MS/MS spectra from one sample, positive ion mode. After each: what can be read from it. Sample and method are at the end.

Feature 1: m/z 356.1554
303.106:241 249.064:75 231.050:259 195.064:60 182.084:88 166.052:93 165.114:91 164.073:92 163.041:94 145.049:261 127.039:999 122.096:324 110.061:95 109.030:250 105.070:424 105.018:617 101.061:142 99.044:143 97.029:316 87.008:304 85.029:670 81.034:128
The ion is C13H26NO10+. (p = 1.00). Observed at 0.7 min.
Peak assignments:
  m/z 303.106 C13H19O8+
  m/z 195.064 C10H11O4+
  m/z 145.049 C6H9O4+
  m/z 127.039 C6H7O3+
  m/z 105.070 C8H9+
  m/z 105.018 C3H5O4+
  m/z 99.044 C5H7O2+
  m/z 97.029 C5H5O2+
  m/z 87.008 C3H3O3+
  m/z 85.029 C4H5O2+
  m/z 81.034 C5H5O+

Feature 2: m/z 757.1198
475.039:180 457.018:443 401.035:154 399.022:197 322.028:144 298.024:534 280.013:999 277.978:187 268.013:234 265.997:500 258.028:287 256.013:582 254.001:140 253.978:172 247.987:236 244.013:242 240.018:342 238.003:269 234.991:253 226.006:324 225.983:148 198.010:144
Unknown. Observed at 0.8 min.

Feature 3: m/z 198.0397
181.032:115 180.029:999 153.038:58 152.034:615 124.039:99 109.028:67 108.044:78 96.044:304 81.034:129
The ion is C8H8NO5+. (p = 1.00). Observed at 0.9 min.
Peak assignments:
  m/z 180.029 C8H6NO4+
  m/z 152.034 C7H6NO3+
  m/z 124.039 C6H6NO2+
  m/z 109.028 C6H5O2+
  m/z 108.044 C6H6NO+
  m/z 96.044 C5H6NO+
  m/z 81.034 C5H5O+

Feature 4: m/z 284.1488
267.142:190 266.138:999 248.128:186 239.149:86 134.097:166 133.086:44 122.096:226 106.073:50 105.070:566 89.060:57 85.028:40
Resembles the [M+H]+ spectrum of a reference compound (OCC(O)C(O)C(O)C(CO)NCCc1ccccc1, m/z 286.1649); the precursor differs by -H2. So [M+H]+ of C14H21NO5. Probably two fewer hydrogens (one more ring or double bond); the site is not known. Treat the relationship as a lead only. Observed at 0.9 min.
Peak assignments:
  m/z 266.138 C14H20NO4+
  m/z 248.128 C14H18NO3+
  m/z 134.097 C9H12N+
  m/z 122.096 C8H12N+
  m/z 105.070 C8H9+

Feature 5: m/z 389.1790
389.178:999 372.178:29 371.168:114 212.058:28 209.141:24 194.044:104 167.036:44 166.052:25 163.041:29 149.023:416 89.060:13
Not annotated. Observed at 0.9 min.

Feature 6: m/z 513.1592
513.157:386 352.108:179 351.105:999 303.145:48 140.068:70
Ion C21H30NaO13+, likely [M+Na]+ of C21H30O13; structure open. (p = 0.97). Observed at 0.9 min.
Peak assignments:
  m/z 513.157 C21H30NaO13+ precursor
  m/z 351.105 C15H20NaO8+
  m/z 303.145 C14H23O7+

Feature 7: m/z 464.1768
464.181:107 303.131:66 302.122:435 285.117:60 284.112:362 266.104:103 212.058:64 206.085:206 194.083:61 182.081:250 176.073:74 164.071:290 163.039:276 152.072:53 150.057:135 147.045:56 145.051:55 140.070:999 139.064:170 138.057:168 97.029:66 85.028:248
Ion C19H30NO12+, likely [M+H]+ of C19H29NO12; structure open. (p = 0.98). Observed at 1.0 min.
Peak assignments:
  m/z 464.181 C19H30NO12+ precursor
  m/z 302.122 C13H20NO7+
  m/z 284.112 C13H18NO6+
  m/z 266.104 C13H16NO5+
  m/z 182.081 C9H12NO3+
  m/z 164.071 C9H10NO2+
  m/z 163.039 C9H7O3+
  m/z 147.045 C9H7O2+
  m/z 140.070 C7H10NO2+
  m/z 97.029 C5H5O2+
  m/z 85.028 C4H5O2+

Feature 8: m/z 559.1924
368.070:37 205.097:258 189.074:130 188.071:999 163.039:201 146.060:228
No confident match or formula. Observed at 1.1 min.

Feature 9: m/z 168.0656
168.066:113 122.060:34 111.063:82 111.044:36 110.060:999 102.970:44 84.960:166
Ion C8H10NO3+, likely [M+H]+ of C8H9NO3; structure open. (p = 0.99). Observed at 1.1 min.
Peak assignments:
  m/z 168.066 C8H10NO3+ precursor
  m/z 110.060 C6H8NO+

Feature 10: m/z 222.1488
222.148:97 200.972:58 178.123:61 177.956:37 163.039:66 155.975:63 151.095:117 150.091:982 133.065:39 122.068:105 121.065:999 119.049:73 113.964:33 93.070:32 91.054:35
The ion is C13H20NO2+. (p = 1.00). Observed at 1.1 min.
Peak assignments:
  m/z 222.148 C13H20NO2+ precursor
  m/z 178.123 C11H16NO+
  m/z 150.091 C9H12NO+
  m/z 121.065 C8H9O+
  m/z 119.049 C8H7O+

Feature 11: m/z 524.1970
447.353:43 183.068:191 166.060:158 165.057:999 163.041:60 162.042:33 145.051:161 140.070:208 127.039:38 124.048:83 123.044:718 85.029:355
The ion is C21H34NO14+. (p = 1.00). Observed at 1.2 min.
Peak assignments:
  m/z 183.068 C12H9NO+•
  m/z 165.057 C12H7N+•
  m/z 123.044 C7H7O2+
  m/z 85.029 C4H5O2+

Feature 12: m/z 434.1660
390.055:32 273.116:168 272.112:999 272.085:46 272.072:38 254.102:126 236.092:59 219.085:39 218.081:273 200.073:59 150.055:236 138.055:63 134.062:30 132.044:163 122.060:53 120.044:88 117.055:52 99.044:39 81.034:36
Ion C18H28NO11+, likely [M+H]+ of C18H27NO11; structure open. (p = 1.00). Observed at 1.2 min.
Candidates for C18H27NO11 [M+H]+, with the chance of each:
  O=C(O)c1ccccc1NCC(O)C(OC1OC(CO)C(O)C(O)C1O)C(O)CO (in silico), p=0.11
  O=C(O)c1ccccc1NCC(O)C(O)C(O)COC1OC(CO)C(O)C(O)C1O (in silico), p=0.06
  O=C(O)c1ccccc1NCC(O)C(O)C(CO)OC1OC(CO)C(O)C(O)C1O (in silico), p=0.03
  not listed, p=0.80
Peak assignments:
  m/z 272.112 C12H18NO6+
  m/z 254.102 C12H16NO5+
  m/z 236.092 C12H14NO4+
  m/z 218.081 C12H12NO3+
  m/z 150.055 C8H8NO2+
  m/z 138.055 C7H8NO2+
  m/z 132.044 C8H6NO+
  m/z 122.060 C7H8NO+
  m/z 120.044 C7H6NO+
  m/z 117.055 C5H9O3+

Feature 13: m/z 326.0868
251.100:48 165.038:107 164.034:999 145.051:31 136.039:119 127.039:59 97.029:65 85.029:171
Ion C14H16NO8+, likely [M+H]+ of C14H15NO8; structure open. (p = 0.94). Observed at 1.2 min.
Candidates, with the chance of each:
  DIBOA + O-Hex, O=C1C(OC2OC(CO)C(O)C(O)C2O)Oc2ccccc2N1O as [M+H-H2O]+, p=0.06
  O=C1Nc2c(OC3OC(CO)C(O)C(O)C3O)cccc2C1=O as [M+H]+ (in silico), p=0.04
  O=C1Nc2ccc(OC3OC(CO)C(O)C(O)C3O)cc2C1=O as [M+H]+ (in silico), p=0.03
  not listed, p=0.87
Peak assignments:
  m/z 164.034 C8H6NO3+
  m/z 136.039 C7H6NO2+
  m/z 127.039 C6H7O3+
  m/z 85.029 C4H5O2+

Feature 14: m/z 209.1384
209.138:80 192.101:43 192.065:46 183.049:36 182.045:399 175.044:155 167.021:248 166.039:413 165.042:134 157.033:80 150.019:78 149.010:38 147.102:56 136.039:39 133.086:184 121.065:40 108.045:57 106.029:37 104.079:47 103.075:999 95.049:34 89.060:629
Ion C9H21O5+, likely [M+H]+ of C9H20O5; structure open. (p = 0.95). Observed at 1.2 min.
Candidates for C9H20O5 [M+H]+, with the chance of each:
  COCCOCCOCCOCCO, p=0.52
  not listed, p=0.48
Peak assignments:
  m/z 209.138 C9H21O5+ precursor
  m/z 147.102 C7H15O3+
  m/z 121.065 C8H9O+
  m/z 103.075 C5H11O2+
  m/z 89.060 C4H9O2+

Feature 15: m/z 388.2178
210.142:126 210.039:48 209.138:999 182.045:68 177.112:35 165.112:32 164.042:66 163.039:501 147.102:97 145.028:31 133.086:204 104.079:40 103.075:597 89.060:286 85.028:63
Ion C15H34NO10+, likely [M+NH4]+ of C15H30O10; structure open. Likely class: Organooxygen compounds. (p = 1.00). Observed at 1.2 min.
Candidates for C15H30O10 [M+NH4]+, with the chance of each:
  COCCOCCOCCOCCOC1OC(CO)C(O)C(O)C1O (in silico), p=0.22
  not listed, p=0.78
Peak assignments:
  m/z 209.138 C9H21O5+
  m/z 182.045 C8H8NO4+
  m/z 163.039 C9H7O3+
  m/z 147.102 C7H15O3+
  m/z 103.075 C5H11O2+
  m/z 89.060 C4H9O2+
  m/z 85.028 C4H5O2+

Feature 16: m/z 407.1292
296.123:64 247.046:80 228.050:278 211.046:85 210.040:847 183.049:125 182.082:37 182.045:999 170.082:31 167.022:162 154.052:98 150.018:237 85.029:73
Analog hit: HMBOA + O-Hex | COc1ccc2c(c1)OC(OC1OC(CO)C(O)C(O)C1O)C(=O)N2 | [M+NH4]+ | delta +31.9898 | +O2. Formula C15H19NO11, [M+NH4]+. Most simply two more oxygens, position undetermined. The formula is firmer than the structure. Observed at 1.3 min.
Peak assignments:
  m/z 228.050 C9H10NO6+
  m/z 210.040 C9H8NO5+
  m/z 182.045 C8H8NO4+
  m/z 167.022 C7H5NO4+•
  m/z 85.029 C4H5O2+

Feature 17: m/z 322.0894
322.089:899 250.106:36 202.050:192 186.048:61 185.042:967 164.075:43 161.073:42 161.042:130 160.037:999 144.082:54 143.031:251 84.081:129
Ion C13H17NNaO7+, likely [M+Na]+ of C13H17NO7; structure open. (p = 0.99). Observed at 1.3 min.
Candidates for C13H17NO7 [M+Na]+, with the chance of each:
  anthraniloyl-O-glucose, Nc1ccccc1C(=O)OC1OC(CO)C(O)C(O)C1O, p=0.36
  O=C(O)c1ccccc1NC1OC(CO)C(O)C(O)C1O, p=0.07
  not listed, p=0.57
Peak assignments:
  m/z 322.089 C13H17NNaO7+ precursor
  m/z 202.050 C11H8NO3+
  m/z 185.042 C6H10NaO5+
  m/z 160.037 C7H7NNaO2+
  m/z 143.031 C4H8NaO4+
  m/z 84.081 C5H10N+

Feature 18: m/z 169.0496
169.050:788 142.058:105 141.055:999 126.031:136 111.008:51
The ion is C8H9O4+. Likely class: Organooxygen compounds. (p = 1.00). Observed at 1.4 min.
Peak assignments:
  m/z 169.050 C8H9O4+ precursor
  m/z 141.055 C7H9O3+
  m/z 126.031 C6H6O3+•
  m/z 111.008 C5H3O3+

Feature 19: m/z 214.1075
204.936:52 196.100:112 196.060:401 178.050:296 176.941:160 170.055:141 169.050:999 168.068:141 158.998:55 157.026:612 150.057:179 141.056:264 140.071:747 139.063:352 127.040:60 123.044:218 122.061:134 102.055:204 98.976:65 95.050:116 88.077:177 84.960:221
The ion is C10H16NO4+. (p = 0.90). Observed at 1.4 min.
Peak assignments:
  m/z 169.050 C8H9O4+
  m/z 141.056 C10H7N+•
  m/z 140.071 C7H10NO2+
  m/z 139.063 C7H9NO2+•
  m/z 127.040 C6H7O3+
  m/z 123.044 C7H7O2+
  m/z 102.055 C4H8NO2+
  m/z 95.050 C6H7O+
  m/z 88.077 C4H10NO+

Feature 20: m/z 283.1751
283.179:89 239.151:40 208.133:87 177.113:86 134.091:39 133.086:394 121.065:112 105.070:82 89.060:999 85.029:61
Tentative: Hexaethylene glycol (C12H26O7, [M+H]+), OCCOCCOCCOCCOCCOCCO, or a close isomer. Observed at 1.5 min.
Peak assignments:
  m/z 177.113 C8H17O4+
  m/z 89.060 C4H9O2+

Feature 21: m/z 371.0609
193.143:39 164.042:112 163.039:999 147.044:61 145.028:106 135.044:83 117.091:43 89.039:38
Ion C15H15O11+, likely [M+H]+ of C15H14O11; structure open. (p = 0.97). Observed at 1.6 min.
Candidates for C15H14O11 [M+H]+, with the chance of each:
  2-O-Caffeoylhydroxycitric acid, O=C(O)CC(O)(C(=O)O)C(OC(=O)C=Cc1ccc(O)c(O)c1)C(=O)O, p=0.17
  not listed, p=0.83
Peak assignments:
  m/z 163.039 C9H7O3+
  m/z 147.044 C9H7O2+
  m/z 145.028 C9H5O2+
  m/z 135.044 C8H7O2+

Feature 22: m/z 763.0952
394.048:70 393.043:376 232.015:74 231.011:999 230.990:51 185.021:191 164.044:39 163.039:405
The ion is C30H28NaO22+. (p = 0.93). Observed at 1.6 min.
Candidates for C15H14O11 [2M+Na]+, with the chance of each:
  2-O-Caffeoylhydroxycitric acid, O=C(O)CC(O)(C(=O)O)C(OC(=O)C=Cc1ccc(O)c(O)c1)C(=O)O, p=0.30
  not listed, p=0.70
Peak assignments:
  m/z 393.043 C15H14NaO11+
  m/z 231.011 C6H8NaO8+
  m/z 185.021 C9H6NaO3+
  m/z 163.039 C9H7O3+

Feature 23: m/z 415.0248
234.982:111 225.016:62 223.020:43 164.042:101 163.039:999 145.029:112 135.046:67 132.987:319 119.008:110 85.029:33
Unknown. Observed at 1.6 min.

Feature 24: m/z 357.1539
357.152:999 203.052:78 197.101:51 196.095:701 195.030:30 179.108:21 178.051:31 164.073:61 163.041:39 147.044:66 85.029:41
Not annotated. Observed at 1.7 min.

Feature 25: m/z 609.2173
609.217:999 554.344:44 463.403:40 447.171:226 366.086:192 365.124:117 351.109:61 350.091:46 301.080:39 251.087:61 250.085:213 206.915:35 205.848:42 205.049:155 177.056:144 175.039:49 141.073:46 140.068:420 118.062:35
No confident match or formula. Observed at 1.7 min.

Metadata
Organism or sample type: Zea mays with Bacillus subtilis
Mass spectrometer: Q-Exactive
Preparation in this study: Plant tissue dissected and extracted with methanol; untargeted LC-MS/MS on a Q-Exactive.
Extract: methanol
Treatment: Bacillus subtilis inoculation
Material: corn plant tissue
Data set: Corn-Bacillus Interaction V
Accession: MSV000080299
